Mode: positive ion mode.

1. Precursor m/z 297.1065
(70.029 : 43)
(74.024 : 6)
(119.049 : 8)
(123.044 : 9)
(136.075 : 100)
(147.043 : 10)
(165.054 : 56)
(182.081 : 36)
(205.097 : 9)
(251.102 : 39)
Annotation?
Ion formula C13H17N2O6+; adduct and structure open. (p = 1.00). Retention 2.5 min.
Assigned peaks: m/z 70.029 C3H4NO+ | m/z 74.024 C2H4NO2+ | m/z 119.049 C8H7O+ | m/z 123.044 C7H7O2+ | m/z 136.075 C8H10NO+ | m/z 147.043 C9H7O2+ | m/z 165.054 C9H9O3+ | m/z 182.081 C9H12NO3+ | m/z 205.097 C11H13N2O2+ loss of C2H4O4 | m/z 251.102 C12H15N2O4+ loss of CH2O2

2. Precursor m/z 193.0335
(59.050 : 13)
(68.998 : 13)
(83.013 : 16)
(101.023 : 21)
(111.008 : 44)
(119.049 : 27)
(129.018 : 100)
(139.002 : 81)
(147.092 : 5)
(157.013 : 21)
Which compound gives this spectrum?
Ion C6H9O7+, likely [M+H]+ of C6H8O7; structure open. (p = 0.99). Retention 2.5 min.
Candidates for C6H8O7 [M+H]+, with the chance of each: Citric acid, O=C(O)CC(O)(CC(=O)O)C(=O)O 0.44 | 2,3,4,5-tetrahydroxy-6-oxohex-2-enoic acid, O=CC(O)C(O)C(O)=C(O)C(=O)O 0.17 | 2-[(3R)-3,5,5-trihydroxy-2-oxooxolan-3-yl]acetic acid, O=C(O)CC1(O)CC(O)(O)OC1=O 0.05 | 3,5,6-trihydroxy-4-oxooxane-2-carboxylic acid, O=C1C(O)C(O)OC(C(=O)O)C1O 0.05 | other 0.29
Assigned peaks: m/z 59.050 C3H7O+ | m/z 68.998 C3HO2+ | m/z 83.013 C4H3O2+ | m/z 101.023 C4H5O3+ loss of C2H4O4 | m/z 111.008 C5H3O3+ loss of CH6O4 | m/z 129.018 C5H5O4+ loss of CH2O2 + H2O | m/z 157.013 C6H5O5+ loss of 2 H2O

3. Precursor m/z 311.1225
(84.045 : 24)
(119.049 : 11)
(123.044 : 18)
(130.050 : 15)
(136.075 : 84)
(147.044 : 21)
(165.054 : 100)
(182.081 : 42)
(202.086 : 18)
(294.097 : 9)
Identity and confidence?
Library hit: Glutamyltyrosine; C14H18N2O6; [M+H]+; NC(CCC(O)=NC(Cc1ccc(O)cc1)C(=O)O)C(=O)O. Retention 2.6 min.
Assigned peaks: m/z 84.045 C4H6NO+ | m/z 119.049 C8H7O+ | m/z 123.044 C7H7O2+ | m/z 130.050 C5H8NO3+ | m/z 136.075 C8H10NO+ tyrosine immonium | m/z 147.044 C9H7O2+ | m/z 165.054 C9H9O3+ | m/z 182.081 C9H12NO3+ | m/z 202.086 C12H12NO2+ | m/z 294.097 C14H16NO6+ loss of NH3

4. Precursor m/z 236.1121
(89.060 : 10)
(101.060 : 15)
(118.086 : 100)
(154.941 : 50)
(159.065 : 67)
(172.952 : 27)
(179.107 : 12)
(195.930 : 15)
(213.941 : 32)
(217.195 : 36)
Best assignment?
Ion formula C9H18NO6+; adduct and structure open. (p = 0.99). Retention 2.7 min.
Assigned peaks: m/z 89.060 C4H9O2+ | m/z 101.060 C5H9O2+ | m/z 159.065 C7H11O4+ loss of C2H7NO2

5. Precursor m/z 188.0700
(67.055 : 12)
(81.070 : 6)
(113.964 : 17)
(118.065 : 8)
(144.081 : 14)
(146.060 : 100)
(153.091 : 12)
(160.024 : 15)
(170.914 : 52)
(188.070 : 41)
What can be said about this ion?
Ion formula C11H10NO2+; adduct and structure open. (p = 0.99). Retention 2.7 min.
Assigned peaks: m/z 67.055 C5H7+ | m/z 118.065 C8H8N+ loss of C3H2O2 | m/z 144.081 C10H10N+ loss of CO2 | m/z 146.060 C9H8NO+ loss of C2H2O | m/z 188.070 C11H10NO2+ precursor

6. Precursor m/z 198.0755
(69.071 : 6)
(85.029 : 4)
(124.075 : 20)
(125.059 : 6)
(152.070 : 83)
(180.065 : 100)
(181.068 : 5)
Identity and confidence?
Ion C9H12NO4+, likely [M+H]+ of C9H11NO4; structure open. (p = 0.86). Retention 2.7 min.
Assigned peaks: m/z 69.071 C5H9+ | m/z 85.029 C4H5O2+ | m/z 124.075 C7H10NO+ loss of C2H2O3 | m/z 125.059 C7H9O2+ loss of C2H3NO2 | m/z 152.070 C8H10NO2+ loss of CH2O2 | m/z 180.065 C9H10NO3+ loss of H2O

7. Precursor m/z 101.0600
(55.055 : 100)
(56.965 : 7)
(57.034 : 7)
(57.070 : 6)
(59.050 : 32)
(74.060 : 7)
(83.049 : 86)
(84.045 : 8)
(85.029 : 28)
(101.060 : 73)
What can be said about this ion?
Ion C5H9O2+, likely [M+H]+ of C5H8O2; structure open. (p = 0.99). Retention 2.7 min.
Candidates for C5H8O2 [M+H]+, with the chance of each: Acetylacetone, CC(=O)CC(C)=O 0.35 | 4-Oxopentanal, CC(=O)CCC=O 0.10 | Glutaraldehyde, O=CCCCC=O 0.09 | other 0.46
Assigned peaks: m/z 55.055 C4H7+ loss of CH2O2 | m/z 57.034 C3H5O+ loss of C2H4O | m/z 57.070 C4H9+ loss of CO2 | m/z 59.050 C3H7O+ loss of C2H2O | m/z 83.049 C5H7O+ loss of H2O | m/z 85.029 C4H5O2+ loss of CH4 | m/z 101.060 C5H9O2+ precursor

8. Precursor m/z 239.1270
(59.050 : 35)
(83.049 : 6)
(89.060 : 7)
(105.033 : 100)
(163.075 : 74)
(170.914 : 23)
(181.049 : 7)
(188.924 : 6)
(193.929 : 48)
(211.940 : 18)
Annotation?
Ion C13H19O4+, likely [M+H]+ of C13H18O4; structure open. (p = 0.92). Retention 2.7 min.
Candidates for C13H18O4 [M+H]+, with the chance of each: 2-[2-(2-methoxyethoxy)ethoxy]-1-phenylethanone, COCCOCCOCC(=O)c1ccccc1 0.14 | 1-(2-hydroxypropoxy)propan-2-yl benzoate, CC(O)COCC(C)OC(=O)c1ccccc1 0.09 | other 0.77
Assigned peaks: m/z 59.050 C3H7O+ | m/z 83.049 C5H7O+ | m/z 89.060 C4H9O2+ | m/z 105.033 C7H5O+ | m/z 163.075 C10H11O2+ loss of C3H8O2 | m/z 181.049 C9H9O4+ loss of C4H10

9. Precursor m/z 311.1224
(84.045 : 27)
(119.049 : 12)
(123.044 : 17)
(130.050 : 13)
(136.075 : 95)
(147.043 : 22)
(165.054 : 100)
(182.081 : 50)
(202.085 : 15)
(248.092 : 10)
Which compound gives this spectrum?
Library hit: Glutamyltyrosine; C14H18N2O6; [M+H]+; NC(CCC(O)=NC(Cc1ccc(O)cc1)C(=O)O)C(=O)O. Retention 2.8 min.
Assigned peaks: m/z 84.045 C4H6NO+ | m/z 119.049 C8H7O+ | m/z 123.044 C7H7O2+ | m/z 130.050 C5H8NO3+ | m/z 136.075 C8H10NO+ tyrosine immonium | m/z 147.043 C9H7O2+ | m/z 165.054 C9H9O3+ | m/z 182.081 C9H12NO3+ | m/z 202.085 C12H12NO2+ | m/z 248.092 C13H14NO4+ loss of CH5NO2

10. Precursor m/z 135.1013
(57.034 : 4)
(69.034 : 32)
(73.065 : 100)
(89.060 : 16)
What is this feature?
Ion formula C6H15O3+; adduct and structure open. (p = 1.00). Retention 2.8 min.
Assigned peaks: m/z 57.034 C3H5O+ loss of C3H10O2 | m/z 69.034 C4H5O+ loss of C2H10O2 | m/z 73.065 C4H9O+ loss of C2H6O2 | m/z 89.060 C4H9O2+ loss of C2H6O

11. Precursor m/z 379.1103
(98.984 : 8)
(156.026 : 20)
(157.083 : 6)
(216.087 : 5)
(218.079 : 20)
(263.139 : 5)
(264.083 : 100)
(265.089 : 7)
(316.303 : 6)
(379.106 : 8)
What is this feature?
Ion formula C15H20N2NaO8+; adduct and structure open. This ion alone may not settle the call. (p = 0.92). Retention 2.8 min.
Assigned peaks: m/z 156.026 C4H7NNaO4+ | m/z 157.083 C6H14NaO3+ | m/z 216.087 C9H14NO5+ | m/z 218.079 C10H13NNaO3+ | m/z 264.083 C11H15NNaO5+

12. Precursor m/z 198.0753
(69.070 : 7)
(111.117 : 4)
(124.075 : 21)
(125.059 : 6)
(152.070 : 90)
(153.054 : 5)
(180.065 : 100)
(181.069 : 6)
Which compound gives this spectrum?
Ion C9H12NO4+, likely [M+H]+ of C9H11NO4; structure open. (p = 0.86). Retention 2.9 min.
Assigned peaks: m/z 69.070 C5H9+ | m/z 124.075 C7H10NO+ loss of C2H2O3 | m/z 125.059 C7H9O2+ loss of C2H3NO2 | m/z 152.070 C8H10NO2+ loss of CH2O2 | m/z 153.054 C8H9O3+ loss of CH3NO | m/z 180.065 C9H10NO3+ loss of H2O

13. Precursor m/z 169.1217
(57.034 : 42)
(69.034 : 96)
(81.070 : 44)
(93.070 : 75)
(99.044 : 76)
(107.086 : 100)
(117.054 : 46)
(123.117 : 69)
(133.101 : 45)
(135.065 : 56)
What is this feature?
Ion C10H17O2+, likely [M+H]+ of C10H16O2; structure open. (p = 0.93). Retention 2.9 min.
Assigned peaks: m/z 57.034 C3H5O+ | m/z 69.034 C4H5O+ | m/z 81.070 C6H9+ loss of C4H8O2 | m/z 93.070 C7H9+ loss of C3H8O2 | m/z 99.044 C5H7O2+ loss of C5H10 | m/z 107.086 C8H11+ loss of C2H6O2 | m/z 123.117 C9H15+ loss of CH2O2 | m/z 133.101 C10H13+ loss of 2 H2O

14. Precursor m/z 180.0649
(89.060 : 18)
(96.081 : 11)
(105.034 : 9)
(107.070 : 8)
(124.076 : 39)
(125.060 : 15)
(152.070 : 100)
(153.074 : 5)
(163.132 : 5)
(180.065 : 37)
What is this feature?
Ion formula C9H10NO3+; adduct and structure open. (p = 0.93). Retention 2.9 min.
Assigned peaks: m/z 96.081 C6H10N+ loss of C3O3 | m/z 105.034 C7H5O+ loss of C2H5NO2 | m/z 124.076 C7H10NO+ loss of C2O2 | m/z 125.060 C7H9O2+ loss of C2HNO | m/z 152.070 C8H10NO2+ loss of CO | m/z 180.065 C9H10NO3+ precursor

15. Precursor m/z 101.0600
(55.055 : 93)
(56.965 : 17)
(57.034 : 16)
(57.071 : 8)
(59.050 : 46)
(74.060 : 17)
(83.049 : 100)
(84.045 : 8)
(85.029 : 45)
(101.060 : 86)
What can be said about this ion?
Ion C5H9O2+, likely [M+H]+ of C5H8O2; structure open. (p = 0.98). Retention 2.9 min.
Candidates for C5H8O2 [M+H]+, with the chance of each: Acetylacetone, CC(=O)CC(C)=O 0.35 | 4-Oxopentanal, CC(=O)CCC=O 0.10 | Glutaraldehyde, O=CCCCC=O 0.09 | other 0.46
Assigned peaks: m/z 55.055 C4H7+ loss of CH2O2 | m/z 57.034 C3H5O+ loss of C2H4O | m/z 57.071 C4H9+ loss of CO2 | m/z 59.050 C3H7O+ loss of C2H2O | m/z 83.049 C5H7O+ loss of H2O | m/z 85.029 C4H5O2+ loss of CH4 | m/z 101.060 C5H9O2+ precursor

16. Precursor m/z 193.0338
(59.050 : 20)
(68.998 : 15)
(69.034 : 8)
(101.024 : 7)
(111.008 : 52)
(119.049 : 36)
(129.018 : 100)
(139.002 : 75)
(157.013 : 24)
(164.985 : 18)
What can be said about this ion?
Ion C6H9O7+, likely [M+H]+ of C6H8O7; structure open. Likely class: Carboxylic acids and derivatives. (p = 0.98). Retention 2.9 min.
Candidates for C6H8O7 [M+H]+, with the chance of each: Citric acid, O=C(O)CC(O)(CC(=O)O)C(=O)O 0.43 | 2,3,4,5-tetrahydroxy-6-oxohex-2-enoic acid, O=CC(O)C(O)C(O)=C(O)C(=O)O 0.17 | 2-[(3R)-3,5,5-trihydroxy-2-oxooxolan-3-yl]acetic acid, O=C(O)CC1(O)CC(O)(O)OC1=O 0.05 | 3,5,6-trihydroxy-4-oxooxane-2-carboxylic acid, O=C1C(O)C(O)OC(C(=O)O)C1O 0.05 | other 0.30
Assigned peaks: m/z 59.050 C3H7O+ | m/z 68.998 C3HO2+ | m/z 69.034 C4H5O+ | m/z 101.024 C4H5O3+ loss of C2H4O4 | m/z 111.008 C5H3O3+ loss of CH6O4 | m/z 129.018 C5H5O4+ loss of CH2O2 + H2O | m/z 157.013 C6H5O5+ loss of 2 H2O

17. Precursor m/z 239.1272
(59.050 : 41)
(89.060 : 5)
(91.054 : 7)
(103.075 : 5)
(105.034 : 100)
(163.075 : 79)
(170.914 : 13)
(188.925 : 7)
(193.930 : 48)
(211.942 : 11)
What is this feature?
Ion C13H19O4+, likely [M+H]+ of C13H18O4; structure open. (p = 0.96). Retention 2.9 min.
Candidates for C13H18O4 [M+H]+, with the chance of each: 2-[2-(2-methoxyethoxy)ethoxy]-1-phenylethanone, COCCOCCOCC(=O)c1ccccc1 0.14 | 1-(2-hydroxypropoxy)propan-2-yl benzoate, CC(O)COCC(C)OC(=O)c1ccccc1 0.09 | other 0.77
Assigned peaks: m/z 59.050 C3H7O+ | m/z 89.060 C4H9O2+ | m/z 91.054 C7H7+ | m/z 103.075 C5H11O2+ | m/z 105.034 C7H5O+ | m/z 163.075 C10H11O2+ loss of C3H8O2

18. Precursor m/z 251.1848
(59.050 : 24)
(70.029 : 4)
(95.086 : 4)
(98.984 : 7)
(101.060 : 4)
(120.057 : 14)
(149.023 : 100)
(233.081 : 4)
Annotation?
Not annotated. Retention 2.9 min.

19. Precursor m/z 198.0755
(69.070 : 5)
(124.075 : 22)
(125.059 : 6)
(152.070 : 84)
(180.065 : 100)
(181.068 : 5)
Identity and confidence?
Ion C9H12NO4+, likely [M+H]+ of C9H11NO4; structure open. (p = 0.86). Retention 3.0 min.
Assigned peaks: m/z 69.070 C5H9+ | m/z 124.075 C7H10NO+ loss of C2H2O3 | m/z 125.059 C7H9O2+ loss of C2H3NO2 | m/z 152.070 C8H10NO2+ loss of CH2O2 | m/z 180.065 C9H10NO3+ loss of H2O

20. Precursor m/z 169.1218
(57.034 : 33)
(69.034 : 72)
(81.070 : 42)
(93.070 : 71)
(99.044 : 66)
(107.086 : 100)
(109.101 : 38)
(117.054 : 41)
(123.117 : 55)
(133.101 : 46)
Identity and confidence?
Ion formula C10H17O2+; adduct and structure open. (p = 1.00). Retention 3.0 min.
Assigned peaks: m/z 57.034 C3H5O+ | m/z 69.034 C4H5O+ | m/z 81.070 C6H9+ loss of C4H8O2 | m/z 93.070 C7H9+ loss of C3H8O2 | m/z 99.044 C5H7O2+ loss of C5H10 | m/z 107.086 C8H11+ loss of C2H6O2 | m/z 109.101 C8H13+ loss of C2H4O2 | m/z 123.117 C9H15+ loss of CH2O2 | m/z 133.101 C10H13+ loss of 2 H2O

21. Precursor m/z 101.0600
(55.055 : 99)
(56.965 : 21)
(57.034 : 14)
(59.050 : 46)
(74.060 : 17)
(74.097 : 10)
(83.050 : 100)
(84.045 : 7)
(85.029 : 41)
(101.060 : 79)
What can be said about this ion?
Ion formula C5H9O2+; adduct and structure open. (p = 1.00). Retention 3.1 min.
Assigned peaks: m/z 55.055 C4H7+ loss of CH2O2 | m/z 57.034 C3H5O+ loss of C2H4O | m/z 59.050 C3H7O+ loss of C2H2O | m/z 83.050 C5H7O+ loss of H2O | m/z 85.029 C4H5O2+ loss of CH4 | m/z 101.060 C5H9O2+ precursor

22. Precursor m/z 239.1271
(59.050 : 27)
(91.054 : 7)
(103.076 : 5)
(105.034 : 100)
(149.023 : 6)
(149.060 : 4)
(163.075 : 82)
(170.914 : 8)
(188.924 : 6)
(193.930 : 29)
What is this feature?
Ion C13H19O4+, likely [M+H]+ of C13H18O4; structure open. (p = 0.96). Retention 3.1 min.
Candidates for C13H18O4 [M+H]+, with the chance of each: 2-[2-(2-methoxyethoxy)ethoxy]-1-phenylethanone, COCCOCCOCC(=O)c1ccccc1 0.14 | 1-(2-hydroxypropoxy)propan-2-yl benzoate, CC(O)COCC(C)OC(=O)c1ccccc1 0.09 | other 0.77
Assigned peaks: m/z 59.050 C3H7O+ | m/z 91.054 C7H7+ | m/z 103.076 C5H11O2+ | m/z 105.034 C7H5O+ | m/z 149.060 C9H9O2+ loss of C4H10O2 | m/z 163.075 C10H11O2+ loss of C3H8O2

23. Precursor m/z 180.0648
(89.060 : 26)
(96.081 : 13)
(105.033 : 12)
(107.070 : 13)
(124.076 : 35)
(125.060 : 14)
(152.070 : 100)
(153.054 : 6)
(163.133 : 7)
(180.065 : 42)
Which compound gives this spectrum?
Ion formula C9H10NO3+; adduct and structure open. (p = 0.93). Retention 3.2 min.
Assigned peaks: m/z 96.081 C6H10N+ loss of C3O3 | m/z 105.033 C7H5O+ loss of C2H5NO2 | m/z 124.076 C7H10NO+ loss of C2O2 | m/z 125.060 C7H9O2+ loss of C2HNO | m/z 152.070 C8H10NO2+ loss of CO | m/z 153.054 C8H9O3+ loss of HCN | m/z 180.065 C9H10NO3+ precursor

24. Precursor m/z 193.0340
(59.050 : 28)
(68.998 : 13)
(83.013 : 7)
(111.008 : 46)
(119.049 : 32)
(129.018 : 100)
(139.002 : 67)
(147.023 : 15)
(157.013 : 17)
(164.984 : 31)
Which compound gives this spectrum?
[M+H]+ of C6H8O7. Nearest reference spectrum Citric acid, O=C(O)CC(O)(CC(=O)O)C(=O)O; the fit is partial, so an isomer is as likely. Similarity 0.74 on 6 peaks. Retention 3.2 min.
Assigned peaks: m/z 68.998 C3HO2+ | m/z 111.008 C5H3O3+ loss of CH6O4 | m/z 129.018 C5H5O4+ loss of CH2O2 + H2O | m/z 157.013 C6H5O5+ loss of 2 H2O

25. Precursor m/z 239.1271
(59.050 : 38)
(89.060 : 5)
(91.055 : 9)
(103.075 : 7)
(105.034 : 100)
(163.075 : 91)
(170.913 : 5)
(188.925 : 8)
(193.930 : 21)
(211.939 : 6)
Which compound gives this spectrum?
Ion C13H19O4+, likely [M+H]+ of C13H18O4; structure open. (p = 0.97). Retention 3.3 min.
Candidates for C13H18O4 [M+H]+, with the chance of each: 2-[2-(2-methoxyethoxy)ethoxy]-1-phenylethanone, COCCOCCOCC(=O)c1ccccc1 0.14 | 1-(2-hydroxypropoxy)propan-2-yl benzoate, CC(O)COCC(C)OC(=O)c1ccccc1 0.09 | other 0.77
Assigned peaks: m/z 59.050 C3H7O+ | m/z 89.060 C4H9O2+ | m/z 91.055 C7H7+ | m/z 103.075 C5H11O2+ | m/z 105.034 C7H5O+ | m/z 163.075 C10H11O2+ loss of C3H8O2

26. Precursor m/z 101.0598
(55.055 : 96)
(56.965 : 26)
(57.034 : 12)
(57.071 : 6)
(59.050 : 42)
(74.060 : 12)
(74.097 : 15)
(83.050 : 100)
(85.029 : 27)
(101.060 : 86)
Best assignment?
Ion C5H9O2+, likely [M+H]+ of C5H8O2; structure open. (p = 0.99). Retention 3.3 min.
Candidates for C5H8O2 [M+H]+, with the chance of each: Acetylacetone, CC(=O)CC(C)=O 0.35 | 4-Oxopentanal, CC(=O)CCC=O 0.10 | Glutaraldehyde, O=CCCCC=O 0.09 | other 0.46
Assigned peaks: m/z 55.055 C4H7+ loss of CH2O2 | m/z 57.034 C3H5O+ loss of C2H4O | m/z 57.071 C4H9+ loss of CO2 | m/z 59.050 C3H7O+ loss of C2H2O | m/z 83.050 C5H7O+ loss of H2O | m/z 85.029 C4H5O2+ loss of CH4 | m/z 101.060 C5H9O2+ precursor

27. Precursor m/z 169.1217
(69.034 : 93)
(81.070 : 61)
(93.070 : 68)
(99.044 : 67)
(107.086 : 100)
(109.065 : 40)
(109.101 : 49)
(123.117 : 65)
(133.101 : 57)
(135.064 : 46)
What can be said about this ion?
Ion formula C10H17O2+; adduct and structure open. (p = 1.00). Retention 3.4 min.
Assigned peaks: m/z 69.034 C4H5O+ | m/z 81.070 C6H9+ loss of C4H8O2 | m/z 93.070 C7H9+ loss of C3H8O2 | m/z 99.044 C5H7O2+ loss of C5H10 | m/z 107.086 C8H11+ loss of C2H6O2 | m/z 109.065 C7H9O+ loss of C3H8O | m/z 109.101 C8H13+ loss of C2H4O2 | m/z 123.117 C9H15+ loss of CH2O2 | m/z 133.101 C10H13+ loss of 2 H2O

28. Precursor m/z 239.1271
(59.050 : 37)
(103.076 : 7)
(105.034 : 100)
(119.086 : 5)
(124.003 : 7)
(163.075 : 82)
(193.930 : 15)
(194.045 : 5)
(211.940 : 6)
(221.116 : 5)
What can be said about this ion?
Ion C13H19O4+, likely [M+H]+ of C13H18O4; structure open. (p = 0.97). Retention 3.5 min.
Candidates for C13H18O4 [M+H]+, with the chance of each: 2-[2-(2-methoxyethoxy)ethoxy]-1-phenylethanone, COCCOCCOCC(=O)c1ccccc1 0.14 | 1-(2-hydroxypropoxy)propan-2-yl benzoate, CC(O)COCC(C)OC(=O)c1ccccc1 0.09 | other 0.77
Assigned peaks: m/z 59.050 C3H7O+ | m/z 103.076 C5H11O2+ | m/z 105.034 C7H5O+ | m/z 119.086 C9H11+ | m/z 163.075 C10H11O2+ loss of C3H8O2 | m/z 221.116 C13H17O3+ loss of H2O

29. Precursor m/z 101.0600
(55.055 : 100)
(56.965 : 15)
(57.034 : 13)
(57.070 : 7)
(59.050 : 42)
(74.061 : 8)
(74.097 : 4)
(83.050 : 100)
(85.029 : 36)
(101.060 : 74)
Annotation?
Ion formula C5H9O2+; adduct and structure open. (p = 1.00). Retention 3.5 min.
Assigned peaks: m/z 55.055 C4H7+ loss of CH2O2 | m/z 57.034 C3H5O+ loss of C2H4O | m/z 57.070 C4H9+ loss of CO2 | m/z 59.050 C3H7O+ loss of C2H2O | m/z 83.050 C5H7O+ loss of H2O | m/z 85.029 C4H5O2+ loss of CH4 | m/z 101.060 C5H9O2+ precursor

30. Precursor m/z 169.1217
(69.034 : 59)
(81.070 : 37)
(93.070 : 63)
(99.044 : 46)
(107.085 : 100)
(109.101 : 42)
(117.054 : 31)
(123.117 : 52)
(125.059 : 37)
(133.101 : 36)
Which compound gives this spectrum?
Ion formula C10H17O2+; adduct and structure open. (p = 1.00). Retention 3.6 min.
Assigned peaks: m/z 69.034 C4H5O+ | m/z 81.070 C6H9+ loss of C4H8O2 | m/z 93.070 C7H9+ loss of C3H8O2 | m/z 99.044 C5H7O2+ loss of C5H10 | m/z 107.085 C8H11+ loss of C2H6O2 | m/z 109.101 C8H13+ loss of C2H4O2 | m/z 123.117 C9H15+ loss of CH2O2 | m/z 125.059 C7H9O2+ loss of C3H8 | m/z 133.101 C10H13+ loss of 2 H2O

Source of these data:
The study covers: Bacteria, Fungi
Instrument: Q Exactive Plus
Preparation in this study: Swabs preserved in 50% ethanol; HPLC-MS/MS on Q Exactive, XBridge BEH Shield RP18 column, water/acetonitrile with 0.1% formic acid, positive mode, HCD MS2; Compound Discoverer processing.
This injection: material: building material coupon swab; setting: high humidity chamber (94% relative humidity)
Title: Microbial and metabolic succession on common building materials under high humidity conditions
